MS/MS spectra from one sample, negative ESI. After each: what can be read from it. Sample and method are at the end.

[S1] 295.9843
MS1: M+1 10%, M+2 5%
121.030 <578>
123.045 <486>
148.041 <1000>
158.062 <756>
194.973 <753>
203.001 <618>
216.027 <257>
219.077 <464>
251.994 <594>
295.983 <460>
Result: C9H7NNaO7S-; most likely C9H9NO7S as [M+Na-2H]-. No structure assigned. This ion alone may not settle the call. Elutes at 112 s. Energy setting: 15.
Peak assignments: m/z 295.983 precursor; m/z 251.994 C8H7NNaO5S-; m/z 216.027 C9H7NNaO4-; m/z 203.001 C7H7O5S-; m/z 194.973 C6H4NaO4S-; m/z 148.041 C8H6NO2-; m/z 123.045 C7H7O2-; m/z 121.030 C7H5O2-

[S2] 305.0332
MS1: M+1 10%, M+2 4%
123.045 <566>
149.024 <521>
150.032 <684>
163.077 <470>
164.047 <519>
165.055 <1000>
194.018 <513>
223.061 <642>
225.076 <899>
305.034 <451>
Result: C11H13O8S-; most likely C11H14O8S as [M-H]-. No structure assigned. Elutes at 129 s. Energy setting: 15.
Peak assignments: m/z 305.034 precursor; m/z 225.076 C11H13O5-; m/z 223.061 C11H11O5-; m/z 165.055 C9H9O3-; m/z 163.077 C10H11O2-; m/z 149.024 C8H5O3-; m/z 123.045 C7H7O2-

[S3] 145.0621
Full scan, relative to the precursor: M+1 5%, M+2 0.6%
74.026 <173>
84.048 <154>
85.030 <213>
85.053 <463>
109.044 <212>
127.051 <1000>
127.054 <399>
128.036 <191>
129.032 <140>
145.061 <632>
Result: C5H9N2O3-; most likely C5H10N2O3 as [M-H]-. No structure assigned. Elutes at 146 s. Energy setting: 15.
Peak assignments: m/z 145.061 precursor; m/z 128.036 C5H6NO3-; m/z 127.051 C5H7N2O2-; m/z 85.030 C4H5O2-; m/z 74.026 C2H4NO2-
Ranked candidates for C5H10N2O3 [M-H]-: Glutamine, NC(=O)CCC(N)C(=O)O, p=0.44; Ala-gly, CC(N)C(=O)NCC(=O)O, p=0.08; none of these, p=0.48

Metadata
Acquired on: Waters SYNAPT G2-S
